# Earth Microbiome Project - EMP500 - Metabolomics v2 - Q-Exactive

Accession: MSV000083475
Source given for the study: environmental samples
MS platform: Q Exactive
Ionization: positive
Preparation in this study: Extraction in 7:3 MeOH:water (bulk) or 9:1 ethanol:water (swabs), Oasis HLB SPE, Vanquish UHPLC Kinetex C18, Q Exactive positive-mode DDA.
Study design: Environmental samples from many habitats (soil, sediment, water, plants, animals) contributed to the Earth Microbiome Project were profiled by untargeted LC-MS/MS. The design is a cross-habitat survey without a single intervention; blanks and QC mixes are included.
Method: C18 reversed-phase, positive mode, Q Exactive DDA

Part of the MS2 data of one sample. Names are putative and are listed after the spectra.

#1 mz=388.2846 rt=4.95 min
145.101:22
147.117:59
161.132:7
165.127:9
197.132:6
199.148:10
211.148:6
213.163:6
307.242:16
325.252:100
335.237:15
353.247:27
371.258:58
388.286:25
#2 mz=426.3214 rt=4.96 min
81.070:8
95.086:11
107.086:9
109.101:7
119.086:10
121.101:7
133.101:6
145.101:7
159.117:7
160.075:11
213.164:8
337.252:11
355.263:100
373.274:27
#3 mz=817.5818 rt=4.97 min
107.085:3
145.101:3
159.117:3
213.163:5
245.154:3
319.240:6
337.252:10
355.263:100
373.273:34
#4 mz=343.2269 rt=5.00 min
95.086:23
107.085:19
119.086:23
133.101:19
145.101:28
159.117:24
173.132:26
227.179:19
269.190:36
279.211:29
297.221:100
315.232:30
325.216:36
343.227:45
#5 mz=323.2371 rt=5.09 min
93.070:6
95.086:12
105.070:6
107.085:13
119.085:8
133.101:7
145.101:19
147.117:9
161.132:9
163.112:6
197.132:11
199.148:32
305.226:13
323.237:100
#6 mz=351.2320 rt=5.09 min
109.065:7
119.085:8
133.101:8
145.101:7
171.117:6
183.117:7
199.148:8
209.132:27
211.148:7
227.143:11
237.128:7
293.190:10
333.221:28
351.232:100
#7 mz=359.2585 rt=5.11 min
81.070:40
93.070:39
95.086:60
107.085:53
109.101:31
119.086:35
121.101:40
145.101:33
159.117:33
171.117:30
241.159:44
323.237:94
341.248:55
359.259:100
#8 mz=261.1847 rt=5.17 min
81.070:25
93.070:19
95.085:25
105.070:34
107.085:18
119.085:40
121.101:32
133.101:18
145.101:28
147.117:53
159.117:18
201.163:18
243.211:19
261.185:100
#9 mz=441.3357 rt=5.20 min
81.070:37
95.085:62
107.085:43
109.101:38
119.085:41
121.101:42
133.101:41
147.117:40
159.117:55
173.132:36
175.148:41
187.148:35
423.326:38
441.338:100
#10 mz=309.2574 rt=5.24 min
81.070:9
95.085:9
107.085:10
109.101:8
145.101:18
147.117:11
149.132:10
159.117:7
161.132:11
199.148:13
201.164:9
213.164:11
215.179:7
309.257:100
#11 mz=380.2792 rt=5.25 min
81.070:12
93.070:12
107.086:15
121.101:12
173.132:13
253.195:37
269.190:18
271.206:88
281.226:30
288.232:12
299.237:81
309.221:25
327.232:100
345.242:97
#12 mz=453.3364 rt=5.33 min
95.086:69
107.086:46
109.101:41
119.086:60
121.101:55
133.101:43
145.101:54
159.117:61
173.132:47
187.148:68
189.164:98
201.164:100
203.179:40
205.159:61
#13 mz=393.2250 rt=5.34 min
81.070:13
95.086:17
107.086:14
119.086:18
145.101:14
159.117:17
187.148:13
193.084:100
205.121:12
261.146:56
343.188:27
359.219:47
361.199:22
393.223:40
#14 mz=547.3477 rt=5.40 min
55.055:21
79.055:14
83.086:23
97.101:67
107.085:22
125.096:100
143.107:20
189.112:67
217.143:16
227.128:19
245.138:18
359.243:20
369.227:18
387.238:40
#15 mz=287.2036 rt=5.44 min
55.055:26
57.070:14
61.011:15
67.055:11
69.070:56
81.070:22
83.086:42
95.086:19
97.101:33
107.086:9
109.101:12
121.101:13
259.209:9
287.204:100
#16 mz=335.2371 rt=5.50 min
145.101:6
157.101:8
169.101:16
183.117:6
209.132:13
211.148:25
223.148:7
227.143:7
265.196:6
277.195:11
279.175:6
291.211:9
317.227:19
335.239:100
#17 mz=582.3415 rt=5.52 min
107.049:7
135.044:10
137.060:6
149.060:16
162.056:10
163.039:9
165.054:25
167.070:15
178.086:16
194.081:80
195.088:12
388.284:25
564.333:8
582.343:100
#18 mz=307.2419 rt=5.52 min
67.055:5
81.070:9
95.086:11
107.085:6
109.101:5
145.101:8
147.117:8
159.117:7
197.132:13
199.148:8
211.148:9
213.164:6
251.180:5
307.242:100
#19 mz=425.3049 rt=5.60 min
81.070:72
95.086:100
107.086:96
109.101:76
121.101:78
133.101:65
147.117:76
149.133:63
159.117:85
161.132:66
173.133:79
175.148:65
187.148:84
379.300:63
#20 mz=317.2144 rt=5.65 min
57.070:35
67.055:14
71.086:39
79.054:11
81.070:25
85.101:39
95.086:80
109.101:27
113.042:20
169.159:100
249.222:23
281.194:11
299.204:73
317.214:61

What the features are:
1 (388.2846): The ion is C24H38NO3+. Likely class: Steroids and steroid derivatives. Estimated probability 1.00.
Peaks:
- 388.286 = C24H38NO3+ precursor
- 371.258 = C24H35O3+ (loss of NH3)
- 353.247 = C24H33O2+ (loss of H2O + NH3)
- 335.237 = C24H31O+ (loss of 2 H2O + NH3)
- 325.252 = C23H33O+ (loss of CH5NO2)
- 307.242 = C23H31+ (loss of CH7NO3)
- 213.163 = C16H21+
- 211.148 = C16H19+
- 199.148 = C15H19+
- 197.132 = C15H17+
- 165.127 = C11H17O+
- 161.132 = C12H17+
2 (426.3214): [M+NH4]+, C24H40O5, CC(CCC(=O)O)C1CCC2C3C(O)CC4CC(O)CCC4(C)C3CC(O)C12C, cholic acid [level 2].
Peaks:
- 373.274 = C24H37O3+ (loss of 2 H2O + NH3)
- 355.263 = C24H35O2+ (loss of H9NO3)
- 337.252 = C24H33O+ (loss of H11NO4)
- 213.164 = C16H21+
- 159.117 = C12H15+
- 119.086 = C9H11+
- 109.101 = C8H13+
- 107.086 = C8H11+
- 95.086 = C7H11+
- 81.070 = C6H9+
3 (817.5818): The ion is C48H81O10+.
Peaks:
- 373.273 = C24H37O3+
- 355.263 = C24H35O2+
- 337.252 = C24H33O+
- 213.163 = C16H21+
Possible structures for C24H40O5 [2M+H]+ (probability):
- 30% cholic acid, CC(CCC(=O)O)C1CCC2C3C(O)CC4CC(O)CCC4(C)C3CC(O)C12C
- 70% none of these
4 (343.2269): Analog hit: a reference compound | CC1(C(=O)O)CCCC2(C)C1CCC13CC(CCC21)C1(CO)OC31 | [M+H-H2O]+ | delta +26.0157 | +C2H2. Ion formula C22H31O3+. The link is tentative.
Peaks:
- 343.227 = C22H31O3+ precursor
- 325.216 = C22H29O2+ (loss of H2O)
- 297.221 = C21H29O+ (loss of CH2O2)
- 279.211 = C21H27+ (loss of CH2O2 + H2O)
- 173.132 = C13H17+
- 159.117 = C12H15+
- 119.086 = C9H11+
- 107.085 = C8H11+
- 95.086 = C7H11+
5 (323.2371): Ion formula probably C23H31O+. Estimated probability 0.90.
Peaks:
- 323.237 = C23H31O+ precursor
- 305.226 = C23H29+ (loss of H2O)
- 199.148 = C15H19+
- 197.132 = C15H17+
- 163.112 = C11H15O+
- 161.132 = C12H17+
- 119.085 = C9H11+
- 107.085 = C8H11+
- 105.070 = C8H9+
- 95.086 = C7H11+
- 93.070 = C7H9+
6 (351.2320): The ion is C24H31O2+. Estimated probability 0.99.
Peaks:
- 351.232 = C24H31O2+ precursor
- 333.221 = C24H29O+ (loss of H2O)
- 293.190 = C21H25O+ (loss of C3H6O)
- 237.128 = C17H17O+
- 227.143 = C16H19O+
- 211.148 = C16H19+
- 209.132 = C16H17+
- 199.148 = C15H19+
- 183.117 = C14H15+
- 171.117 = C13H15+
- 119.085 = C9H11+
- 109.065 = C7H9O+
7 (359.2585): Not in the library, but it fragments like Alfaxalone (CC(=O)C1CCC2C3CCC4CC(O)CCC4(C)C3C(=O)CC12C) offset by +26.0157 = +C2H2. So [M+H]+ of C23H34O3. The link is tentative.
Peaks:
- 359.259 = C23H35O3+ precursor
- 341.248 = C23H33O2+ (loss of H2O)
- 323.237 = C23H31O+ (loss of 2 H2O)
- 241.159 = C17H21O+
- 171.117 = C13H15+
- 159.117 = C12H15+
- 119.086 = C9H11+
- 109.101 = C8H13+
- 107.085 = C8H11+
- 95.086 = C7H11+
- 93.070 = C7H9+
- 81.070 = C6H9+
8 (261.1847): Level 3: related to the [M+H]+ ion of Dihydrotestosterone, CC12CCC3C(CCC4CC(=O)CCC43C)C1CCC2O, with -C2H6 (-30.0470 Da). Likely C17H24O2, observed as [M+H]+. Treat the relationship as a lead only.
Peaks:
- 261.185 = C17H25O2+ precursor
- 201.163 = C15H21+ (loss of C2H4O2)
- 159.117 = C12H15+
- 119.085 = C9H11+
- 107.085 = C8H11+
- 105.070 = C8H9+
- 95.085 = C7H11+
- 93.070 = C7H9+
- 81.070 = C6H9+
9 (441.3357): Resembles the [M+H-H2O]+ spectrum of Asiatic Acid (CC1CCC2(C(=O)O)CCC3(C)C(=CCC4C5(C)CC(O)C(O)C(C)(CO)C5CCC43C)C2C1C, m/z 471.3469); the precursor differs by -CH2O. Ion formula C29H45O3+. The link is tentative.
Peaks:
- 441.338 = C29H45O3+ precursor
- 423.326 = C29H43O2+ (loss of H2O)
- 187.148 = C14H19+
- 175.148 = C13H19+
- 173.132 = C13H17+
- 159.117 = C12H15+
- 119.085 = C9H11+
- 109.101 = C8H13+
- 107.085 = C8H11+
- 95.085 = C7H11+
- 81.070 = C6H9+
10 (309.2574): The ion is C23H33+. This ion alone may not settle the call.
Peaks:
- 309.257 = C23H33+ precursor
- 215.179 = C16H23+ (loss of C7H10)
- 213.164 = C16H21+ (loss of C7H12)
- 201.164 = C15H21+
- 199.148 = C15H19+
- 161.132 = C12H17+
- 159.117 = C12H15+
- 149.132 = C11H17+
- 109.101 = C8H13+
- 107.085 = C8H11+
- 95.085 = C7H11+
- 81.070 = C6H9+
11 (380.2792): The ion is C22H38NO4+. Estimated probability 1.00.
Peaks:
- 345.242 = C22H33O3+ (loss of H2O + NH3)
- 327.232 = C22H31O2+ (loss of 2 H2O + NH3)
- 309.221 = C22H29O+ (loss of H9NO3)
- 299.237 = C21H31O+ (loss of CH7NO3)
- 288.232 = C19H30NO+ (loss of C3H8O3)
- 281.226 = C21H29+ (loss of CH9NO4)
- 271.206 = C19H27O+
- 269.190 = C19H25O+
- 253.195 = C19H25+
- 173.132 = C13H17+
- 107.086 = C8H11+
- 93.070 = C7H9+
- 81.070 = C6H9+
12 (453.3364): Not annotated.
13 (393.2250): Ion C20H34NaO6+, likely [M+Na]+ of C20H34O6; structure open.
Peaks:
- 393.223 = C20H34NaO6+ precursor
- 361.199 = C19H30NaO5+ (loss of CH4O)
- 261.146 = C14H22NaO3+
- 205.121 = C13H17O2+
- 193.084 = C9H14NaO3+
- 187.148 = C14H19+
- 159.117 = C12H15+
- 119.086 = C9H11+
- 107.086 = C8H11+
- 95.086 = C7H11+
- 81.070 = C6H9+
14 (547.3477): Ion C28H51O10+, likely [M+H]+ of C28H50O10; structure open. Estimated probability 0.83.
Peaks:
- 387.238 = C20H35O7+
- 369.227 = C20H33O6+
- 359.243 = C19H35O6+
- 245.138 = C12H21O5+
- 227.128 = C12H19O4+
- 217.143 = C11H21O4+
- 189.112 = C9H17O4+
- 143.107 = C8H15O2+
- 125.096 = C8H13O+
- 107.085 = C8H11+
- 97.101 = C7H13+
- 83.086 = C6H11+
- 79.055 = C6H7+
- 55.055 = C4H7+
15 (287.2036): Formula only (level 4): ion C16H31O2S+; adduct uncertain.
Peaks:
- 287.204 = C16H31O2S+ precursor
- 259.209 = C15H31OS+ (loss of CO)
- 109.101 = C8H13+
- 107.086 = C8H11+
- 97.101 = C7H13+
- 95.086 = C7H11+
- 83.086 = C6H11+
- 81.070 = C6H9+
- 69.070 = C5H9+
- 67.055 = C5H7+
- 61.011 = C2H5S+
- 57.070 = C4H9+
- 55.055 = C4H7+
16 (335.2371): Not annotated.
17 (582.3415): Precursor ion composition C34H48NO7+; no structure assigned.
Peaks:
- 582.343 = C34H48NO7+ precursor
- 564.333 = C34H46NO6+ (loss of H2O)
- 388.284 = C24H38NO3+
- 195.088 = C10H13NO3+•
- 194.081 = C10H12NO3+
- 178.086 = C10H12NO2+
- 167.070 = C9H11O3+
- 165.054 = C9H9O3+
- 163.039 = C9H7O3+
- 162.056 = C9H8NO2+
- 149.060 = C9H9O2+
- 137.060 = C8H9O2+
- 135.044 = C8H7O2+
- 107.049 = C7H7O+
18 (307.2419): The ion is C23H31+. Possibly formed in the source. Estimated probability 0.93.
Peaks:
- 307.242 = C23H31+ precursor
- 251.180 = C19H23+ (loss of C4H8)
- 213.164 = C16H21+ (loss of C7H10)
- 211.148 = C16H19+ (loss of C7H12)
- 199.148 = C15H19+
- 197.132 = C15H17+
- 159.117 = C12H15+
- 109.101 = C8H13+
- 107.085 = C8H11+
- 95.086 = C7H11+
- 81.070 = C6H9+
- 67.055 = C5H7+
19 (425.3049): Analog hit: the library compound | CC1(C(=O)O)CCC2(C)CCC3(C)C(=C2C1)CC(=O)C1C2(C)CCC(=O)C(C)(C)C2CCC13C | [M+H]+ | delta -44.0262 | -C2H4O. That gives C28H40O3 ([M+H]+). The formula is firmer than the structure.
Peaks:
- 379.300 = C27H39O+ (loss of CH2O2)
- 187.148 = C14H19+
- 175.148 = C13H19+
- 173.133 = C13H17+
- 161.132 = C12H17+
- 159.117 = C12H15+
- 149.133 = C11H17+
- 109.101 = C8H13+
- 107.086 = C8H11+
- 95.086 = C7H11+
- 81.070 = C6H9+
20 (317.2144): Ion formula probably C17H33O3S+.
Peaks:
- 317.214 = C17H33O3S+ precursor
- 299.204 = C17H31O2S+ (loss of H2O)
- 249.222 = C17H29O+ (loss of H4O2S)
- 169.159 = C11H21O+
- 113.042 = C6H9S+
- 109.101 = C8H13+
- 95.086 = C7H11+
- 85.101 = C6H13+
- 81.070 = C6H9+
- 79.054 = C6H7+
- 71.086 = C5H11+
- 67.055 = C5H7+
- 57.070 = C4H9+
